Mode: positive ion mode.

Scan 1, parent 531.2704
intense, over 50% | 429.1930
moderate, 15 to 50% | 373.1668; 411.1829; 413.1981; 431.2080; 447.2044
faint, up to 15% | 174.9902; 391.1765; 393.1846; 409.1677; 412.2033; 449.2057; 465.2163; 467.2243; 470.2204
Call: Unassigned. Observed at 400 s.

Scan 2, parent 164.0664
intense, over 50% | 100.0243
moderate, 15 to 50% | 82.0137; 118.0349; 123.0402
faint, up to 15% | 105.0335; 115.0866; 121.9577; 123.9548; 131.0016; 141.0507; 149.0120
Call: Unknown. Observed at 415 s.

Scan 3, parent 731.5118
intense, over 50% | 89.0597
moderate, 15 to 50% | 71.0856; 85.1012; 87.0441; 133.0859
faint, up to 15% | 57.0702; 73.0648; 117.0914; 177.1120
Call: Ion formula C36H75O14+; adduct and structure open. Likely class: Organooxygen compounds. Observed at 430 s.
Peak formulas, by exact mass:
  m/z 57.0702 C4H9+
  m/z 71.0856 C5H11+
  m/z 73.0648 C4H9O+
  m/z 85.1012 C6H13+
  m/z 87.0441 C4H7O2+
  m/z 89.0597 C4H9O2+
  m/z 117.0914 C6H13O2+
  m/z 133.0859 C6H13O3+

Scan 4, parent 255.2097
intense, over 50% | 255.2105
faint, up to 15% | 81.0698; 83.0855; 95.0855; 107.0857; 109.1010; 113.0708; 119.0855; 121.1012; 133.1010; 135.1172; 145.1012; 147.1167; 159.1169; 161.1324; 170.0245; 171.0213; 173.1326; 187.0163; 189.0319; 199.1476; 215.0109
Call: Ion formula C19H27+; adduct and structure open. Likely class: Steroids and steroid derivatives. Observed at 416 s.
Peak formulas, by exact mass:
  m/z 81.0698 C6H9+
  m/z 83.0855 C6H11+
  m/z 95.0855 C7H11+
  m/z 107.0857 C8H11+
  m/z 109.1010 C8H13+
  m/z 119.0855 C9H11+
  m/z 121.1012 C9H13+
  m/z 133.1010 C10H13+
  m/z 135.1172 C10H15+
  m/z 145.1012 C11H13+
  m/z 147.1167 C11H15+
  m/z 159.1169 C12H15+ (C7H12 lost)
  m/z 161.1324 C12H17+ (C7H10 lost)
  m/z 173.1326 C13H17+ (C6H10 lost)
  m/z 199.1476 C15H19+ (C4H8 lost)
  m/z 255.2105 precursor

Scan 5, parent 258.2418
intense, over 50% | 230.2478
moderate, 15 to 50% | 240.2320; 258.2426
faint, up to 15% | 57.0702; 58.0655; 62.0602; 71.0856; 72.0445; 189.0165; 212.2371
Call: Ion formula C15H32NO2+; adduct and structure open. Likely class: Carboxylic acids and derivatives. Observed at 430 s.
Peak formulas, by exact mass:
  m/z 57.0702 C4H9+
  m/z 62.0602 C2H8NO+
  m/z 72.0445 C3H6NO+
  m/z 212.2371 C14H30N+ (CH2O2 lost)
  m/z 230.2478 C14H32NO+ (CO lost)
  m/z 240.2320 C15H30NO+ (H2O lost)
  m/z 258.2426 precursor

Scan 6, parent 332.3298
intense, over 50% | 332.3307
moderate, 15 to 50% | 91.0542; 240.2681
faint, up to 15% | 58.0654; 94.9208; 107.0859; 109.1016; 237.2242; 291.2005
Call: Ion formula C23H42N+; adduct and structure open. Likely class: Benzene and substituted derivatives. Observed at 409 s.
Peak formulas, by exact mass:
  m/z 58.0654 C3H8N+
  m/z 91.0542 C7H7+
  m/z 240.2681 C16H34N+ (C7H8 lost)
  m/z 332.3307 precursor

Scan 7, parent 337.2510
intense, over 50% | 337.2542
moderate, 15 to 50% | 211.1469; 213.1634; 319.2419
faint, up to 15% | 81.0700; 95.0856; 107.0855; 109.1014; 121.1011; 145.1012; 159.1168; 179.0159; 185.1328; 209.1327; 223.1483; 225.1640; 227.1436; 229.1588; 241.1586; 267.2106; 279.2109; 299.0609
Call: Ion formula C24H33O+; adduct and structure open. Observed at 402 s.
Peak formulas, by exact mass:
  m/z 81.0700 C6H9+
  m/z 95.0856 C7H11+
  m/z 107.0855 C8H11+
  m/z 109.1014 C8H13+
  m/z 121.1011 C9H13+
  m/z 145.1012 C11H13+
  m/z 159.1168 C12H15+
  m/z 185.1328 C14H17+
  m/z 209.1327 C16H17+
  m/z 213.1634 C16H21+
  m/z 223.1483 C17H19+
  m/z 225.1640 C17H21+
  m/z 227.1436 C16H19O+
  m/z 229.1588 C16H21O+
  m/z 241.1586 C17H21O+ (C7H12 lost)
  m/z 267.2106 C20H27+ (C4H6O lost)
  m/z 279.2109 C21H27+ (C3H6O lost)
  m/z 319.2419 C24H31+ (H2O lost)
  m/z 337.2542 precursor

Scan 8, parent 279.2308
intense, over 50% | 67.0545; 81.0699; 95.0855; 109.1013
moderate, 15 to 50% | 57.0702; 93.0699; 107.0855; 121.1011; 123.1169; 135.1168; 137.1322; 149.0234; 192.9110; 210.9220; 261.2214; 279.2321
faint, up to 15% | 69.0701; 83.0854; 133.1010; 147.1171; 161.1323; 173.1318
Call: Ion formula C18H31O2+; adduct and structure open. Likely class: Fatty Acyls. Observed at 422 s.
Peak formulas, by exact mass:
  m/z 57.0702 C4H9+
  m/z 67.0545 C5H7+
  m/z 69.0701 C5H9+
  m/z 81.0699 C6H9+
  m/z 83.0854 C6H11+
  m/z 93.0699 C7H9+
  m/z 95.0855 C7H11+
  m/z 107.0855 C8H11+
  m/z 109.1013 C8H13+
  m/z 121.1011 C9H13+
  m/z 123.1169 C9H15+
  m/z 133.1010 C10H13+
  m/z 135.1168 C10H15+
  m/z 137.1322 C10H17+
  m/z 147.1171 C11H15+
  m/z 161.1323 C12H17+
  m/z 261.2214 C18H29O+ (H2O lost)
  m/z 279.2321 precursor

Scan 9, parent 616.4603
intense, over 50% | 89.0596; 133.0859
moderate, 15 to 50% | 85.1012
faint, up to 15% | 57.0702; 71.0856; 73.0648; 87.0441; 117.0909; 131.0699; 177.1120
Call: Ion C30H66NO11+, likely [M+NH4]+ of C30H62O11; structure open. Likely class: Organooxygen compounds. Observed at 433 s.
Possible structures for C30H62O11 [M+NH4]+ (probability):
  CCCCCCCCCCOCCOCCOCCOCCOCCOCCOCCOCCOCCOCCO, p=0.46
  none of these, p=0.54
Peak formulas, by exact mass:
  m/z 57.0702 C4H9+
  m/z 71.0856 C5H11+
  m/z 85.1012 C6H13+
  m/z 87.0441 C4H7O2+
  m/z 89.0596 C4H9O2+
  m/z 133.0859 C6H13O3+
  m/z 177.1120 C8H17O4+

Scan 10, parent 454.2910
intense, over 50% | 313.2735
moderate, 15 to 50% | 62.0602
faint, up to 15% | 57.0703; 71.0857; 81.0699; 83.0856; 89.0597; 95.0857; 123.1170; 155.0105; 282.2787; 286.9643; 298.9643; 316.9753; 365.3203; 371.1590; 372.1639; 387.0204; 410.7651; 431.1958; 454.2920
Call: [M+H]+ of LPE 16:0, C21H44NO7P (rule-based lipid annotation). Observed at 418 s.
Peak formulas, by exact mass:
  m/z 62.0602 C2H8NO+
  m/z 89.0597 C4H9O2+
  m/z 282.2787 C18H36NO+
  m/z 313.2735 C19H37O3+
  m/z 454.2920 precursor

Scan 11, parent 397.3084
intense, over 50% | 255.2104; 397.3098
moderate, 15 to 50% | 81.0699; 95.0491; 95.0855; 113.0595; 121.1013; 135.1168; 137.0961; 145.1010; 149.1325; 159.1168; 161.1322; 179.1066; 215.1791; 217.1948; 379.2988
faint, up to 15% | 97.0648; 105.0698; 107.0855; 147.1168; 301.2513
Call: Ion formula C27H41O2+; adduct and structure open. Observed at 415 s.
Peak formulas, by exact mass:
  m/z 81.0699 C6H9+
  m/z 95.0491 C6H7O+
  m/z 95.0855 C7H11+
  m/z 97.0648 C6H9O+
  m/z 105.0698 C8H9+
  m/z 107.0855 C8H11+
  m/z 113.0595 C6H9O2+
  m/z 121.1013 C9H13+
  m/z 135.1168 C10H15+
  m/z 137.0961 C9H13O+
  m/z 145.1010 C11H13+
  m/z 147.1168 C11H15+
  m/z 149.1325 C11H17+
  m/z 159.1168 C12H15+
  m/z 161.1322 C12H17+
  m/z 179.1066 C11H15O2+
  m/z 215.1791 C16H23+
  m/z 217.1948 C16H25+
  m/z 255.2104 C19H27+
  m/z 301.2513 C21H33O+ (C6H8O lost)
  m/z 379.2988 C27H39O+ (H2O lost)
  m/z 397.3098 precursor

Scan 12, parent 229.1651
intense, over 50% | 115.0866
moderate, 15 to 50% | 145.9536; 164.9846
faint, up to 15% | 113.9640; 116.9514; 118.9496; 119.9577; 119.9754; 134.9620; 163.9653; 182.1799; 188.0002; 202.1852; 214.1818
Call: Ion formula C10H21N4O2+; adduct and structure open. Observed at 429 s.
Peak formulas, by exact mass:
  m/z 115.0866 C5H11N2O+

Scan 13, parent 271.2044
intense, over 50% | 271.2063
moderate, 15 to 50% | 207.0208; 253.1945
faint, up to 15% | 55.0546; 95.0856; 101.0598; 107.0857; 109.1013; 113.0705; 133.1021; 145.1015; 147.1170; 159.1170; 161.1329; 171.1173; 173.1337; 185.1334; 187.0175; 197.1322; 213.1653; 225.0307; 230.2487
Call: Ion formula C19H27O+; adduct and structure open. Likely class: Steroids and steroid derivatives. Observed at 418 s.
Peak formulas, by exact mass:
  m/z 55.0546 C4H7+
  m/z 95.0856 C7H11+
  m/z 107.0857 C8H11+
  m/z 109.1013 C8H13+
  m/z 133.1021 C10H13+
  m/z 145.1015 C11H13+
  m/z 147.1170 C11H15+
  m/z 159.1170 C12H15+
  m/z 161.1329 C12H17+
  m/z 171.1173 C13H15+
  m/z 185.1334 C14H17+ (C5H10O lost)
  m/z 197.1322 C15H17+ (C4H10O lost)
  m/z 253.1945 C19H25+ (H2O lost)
  m/z 271.2063 precursor

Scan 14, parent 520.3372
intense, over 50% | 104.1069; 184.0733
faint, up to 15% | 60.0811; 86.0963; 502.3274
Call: Level 3: LPC 18:2 | C26H50NO7P | [M+H]+. Observed at 404 s.
Peak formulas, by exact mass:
  m/z 60.0811 C3H10N+
  m/z 86.0963 C5H12N+
  m/z 104.1069 C5H14NO+
  m/z 184.0733 C5H15NO4P+

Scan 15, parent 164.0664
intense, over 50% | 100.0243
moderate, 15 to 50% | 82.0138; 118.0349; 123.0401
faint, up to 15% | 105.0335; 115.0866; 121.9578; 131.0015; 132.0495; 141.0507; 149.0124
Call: No confident match or formula. Observed at 421 s.

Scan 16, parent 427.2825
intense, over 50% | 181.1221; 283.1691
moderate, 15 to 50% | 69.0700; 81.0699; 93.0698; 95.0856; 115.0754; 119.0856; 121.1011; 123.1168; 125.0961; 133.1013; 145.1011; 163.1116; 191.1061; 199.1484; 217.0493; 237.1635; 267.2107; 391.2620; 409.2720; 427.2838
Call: Ion formula C27H39O4+; adduct and structure open. Observed at 408 s.
Peak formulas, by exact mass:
  m/z 69.0700 C5H9+
  m/z 81.0699 C6H9+
  m/z 93.0698 C7H9+
  m/z 95.0856 C7H11+
  m/z 115.0754 C6H11O2+
  m/z 119.0856 C9H11+
  m/z 121.1011 C9H13+
  m/z 123.1168 C9H15+
  m/z 125.0961 C8H13O+
  m/z 133.1013 C10H13+
  m/z 145.1011 C11H13+
  m/z 163.1116 C11H15O+
  m/z 181.1221 C11H17O2+
  m/z 191.1061 C12H15O2+
  m/z 199.1484 C15H19+
  m/z 217.0493 C12H9O4+
  m/z 237.1635 C18H21+
  m/z 267.2107 C20H27+
  m/z 283.1691 C19H23O2+
  m/z 391.2620 C27H35O2+ (2 H2O lost)
  m/z 409.2720 C27H37O3+ (H2O lost)
  m/z 427.2838 precursor

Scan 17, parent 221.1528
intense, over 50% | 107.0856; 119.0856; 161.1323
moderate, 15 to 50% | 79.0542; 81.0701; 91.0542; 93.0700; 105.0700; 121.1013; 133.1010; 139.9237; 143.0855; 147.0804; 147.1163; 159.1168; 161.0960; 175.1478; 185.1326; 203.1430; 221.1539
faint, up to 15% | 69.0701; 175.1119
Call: Ion formula C14H21O2+; adduct and structure open. Observed at 415 s.
Peak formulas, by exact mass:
  m/z 69.0701 C5H9+
  m/z 79.0542 C6H7+
  m/z 81.0701 C6H9+
  m/z 91.0542 C7H7+
  m/z 93.0700 C7H9+
  m/z 105.0700 C8H9+
  m/z 107.0856 C8H11+
  m/z 119.0856 C9H11+
  m/z 121.1013 C9H13+
  m/z 133.1010 C10H13+ (C4H8O2 lost)
  m/z 143.0855 C11H11+ (C3H10O2 lost)
  m/z 147.0804 C10H11O+ (C4H10O lost)
  m/z 147.1163 C11H15+ (C3H6O2 lost)
  m/z 159.1168 C12H15+ (C2H6O2 lost)
  m/z 161.0960 C11H13O+ (C3H8O lost)
  m/z 161.1323 C12H17+ (C2H4O2 lost)
  m/z 175.1119 C12H15O+ (C2H6O lost)
  m/z 175.1478 C13H19+ (CH2O2 lost)
  m/z 185.1326 C14H17+ (2 H2O lost)
  m/z 203.1430 C14H19O+ (H2O lost)
  m/z 221.1539 precursor

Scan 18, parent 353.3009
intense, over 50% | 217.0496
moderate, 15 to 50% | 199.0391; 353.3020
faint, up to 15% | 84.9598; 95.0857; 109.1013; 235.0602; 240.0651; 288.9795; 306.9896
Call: Unassigned. Observed at 425 s.

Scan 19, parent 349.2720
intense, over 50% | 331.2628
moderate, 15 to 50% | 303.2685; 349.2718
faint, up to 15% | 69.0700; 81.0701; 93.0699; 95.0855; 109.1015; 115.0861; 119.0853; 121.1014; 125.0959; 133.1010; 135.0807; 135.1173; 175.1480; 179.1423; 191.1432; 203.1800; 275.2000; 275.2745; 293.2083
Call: Ion formula C22H37O3+; adduct and structure open. Observed at 407 s.
Peak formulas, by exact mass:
  m/z 69.0700 C5H9+
  m/z 95.0855 C7H11+
  m/z 119.0853 C9H11+
  m/z 121.1014 C9H13+
  m/z 133.1010 C10H13+
  m/z 175.1480 C13H19+
  m/z 191.1432 C13H19O+
  m/z 203.1800 C15H23+
  m/z 303.2685 C21H35O+ (CH2O2 lost)
  m/z 331.2628 C22H35O2+ (H2O lost)
  m/z 349.2718 precursor

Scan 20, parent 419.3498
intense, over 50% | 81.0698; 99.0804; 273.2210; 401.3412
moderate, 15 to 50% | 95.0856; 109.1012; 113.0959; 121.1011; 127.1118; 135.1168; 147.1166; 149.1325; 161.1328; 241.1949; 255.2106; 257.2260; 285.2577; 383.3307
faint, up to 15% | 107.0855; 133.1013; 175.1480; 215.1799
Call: Ion formula C27H47O3+; adduct and structure open. Likely class: Steroids and steroid derivatives. Observed at 440 s.
Peak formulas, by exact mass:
  m/z 81.0698 C6H9+
  m/z 95.0856 C7H11+
  m/z 99.0804 C6H11O+
  m/z 107.0855 C8H11+
  m/z 109.1012 C8H13+
  m/z 113.0959 C7H13O+
  m/z 121.1011 C9H13+
  m/z 127.1118 C8H15O+
  m/z 133.1013 C10H13+
  m/z 135.1168 C10H15+
  m/z 147.1166 C11H15+
  m/z 149.1325 C11H17+
  m/z 161.1328 C12H17+
  m/z 175.1480 C13H19+
  m/z 215.1799 C16H23+
  m/z 257.2260 C19H29+
  m/z 273.2210 C19H29O+
  m/z 285.2577 C21H33+
  m/z 383.3307 C27H43O+ (2 H2O lost)
  m/z 401.3412 C27H45O2+ (H2O lost)

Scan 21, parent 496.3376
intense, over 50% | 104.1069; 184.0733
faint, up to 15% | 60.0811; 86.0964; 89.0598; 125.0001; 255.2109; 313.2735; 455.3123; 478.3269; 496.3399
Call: Lipid: LPC 16:0 (C24H50NO7P, [M+H]+). The spectrum gives chain length, not branching or attachment site. Observed at 421 s.
Peak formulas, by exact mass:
  m/z 86.0964 C5H12N+
  m/z 104.1069 C5H14NO+
  m/z 184.0733 C5H15NO4P+
  m/z 313.2735 C19H37O3+
  m/z 455.3123 C22H48O7P+ (C2H3N lost)
  m/z 496.3399 precursor

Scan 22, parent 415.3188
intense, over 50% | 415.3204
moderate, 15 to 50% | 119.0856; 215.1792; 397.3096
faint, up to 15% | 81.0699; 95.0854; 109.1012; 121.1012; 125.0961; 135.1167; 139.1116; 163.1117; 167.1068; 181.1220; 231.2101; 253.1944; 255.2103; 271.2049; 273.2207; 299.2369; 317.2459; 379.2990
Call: Ion formula C27H43O3+; adduct and structure open. Observed at 402 s.
Peak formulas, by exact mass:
  m/z 81.0699 C6H9+
  m/z 95.0854 C7H11+
  m/z 109.1012 C8H13+
  m/z 119.0856 C9H11+
  m/z 121.1012 C9H13+
  m/z 125.0961 C8H13O+
  m/z 135.1167 C10H15+
  m/z 139.1116 C9H15O+
  m/z 163.1117 C11H15O+
  m/z 167.1068 C10H15O2+
  m/z 181.1220 C11H17O2+
  m/z 215.1792 C16H23+
  m/z 231.2101 C17H27+
  m/z 253.1944 C19H25+
  m/z 255.2103 C19H27+
  m/z 271.2049 C19H27O+
  m/z 273.2207 C19H29O+
  m/z 299.2369 C21H31O+
  m/z 379.2990 C27H39O+ (2 H2O lost)
  m/z 397.3096 C27H41O2+ (H2O lost)
  m/z 415.3204 precursor

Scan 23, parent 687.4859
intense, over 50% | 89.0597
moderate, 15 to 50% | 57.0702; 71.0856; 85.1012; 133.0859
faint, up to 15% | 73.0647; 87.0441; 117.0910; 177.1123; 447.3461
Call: Ion formula C34H71O13+; adduct and structure open. Likely class: Organooxygen compounds. Observed at 431 s.
Peak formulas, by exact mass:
  m/z 57.0702 C4H9+
  m/z 71.0856 C5H11+
  m/z 73.0647 C4H9O+
  m/z 85.1012 C6H13+
  m/z 87.0441 C4H7O2+
  m/z 89.0597 C4H9O2+
  m/z 117.0910 C6H13O2+
  m/z 133.0859 C6H13O3+
  m/z 177.1123 C8H17O4+

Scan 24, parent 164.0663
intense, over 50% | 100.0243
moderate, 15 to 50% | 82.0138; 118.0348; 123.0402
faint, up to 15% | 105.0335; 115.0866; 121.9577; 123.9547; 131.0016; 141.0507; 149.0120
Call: No annotation. Observed at 409 s.

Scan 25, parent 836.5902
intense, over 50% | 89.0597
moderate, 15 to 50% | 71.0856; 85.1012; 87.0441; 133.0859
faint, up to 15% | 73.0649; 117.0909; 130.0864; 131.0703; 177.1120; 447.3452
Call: Ion C40H86NO16+, likely [M+NH4]+ of C40H82O16; structure open. Likely class: Organooxygen compounds. Observed at 427 s.
Possible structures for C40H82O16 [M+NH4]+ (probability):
  CCCCCCCCCCOCCOCCOCCOCCOCCOCCOCCOCCOCCOCCOCCOCCOCCOCCOCCO, p=0.48
  none of these, p=0.52
Peak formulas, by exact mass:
  m/z 71.0856 C5H11+
  m/z 73.0649 C4H9O+
  m/z 85.1012 C6H13+
  m/z 87.0441 C4H7O2+
  m/z 89.0597 C4H9O2+
  m/z 117.0909 C6H13O2+
  m/z 133.0859 C6H13O3+
  m/z 177.1120 C8H17O4+

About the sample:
Sample origin: Ovis aries
Acquired on: Q Exactive
Sample: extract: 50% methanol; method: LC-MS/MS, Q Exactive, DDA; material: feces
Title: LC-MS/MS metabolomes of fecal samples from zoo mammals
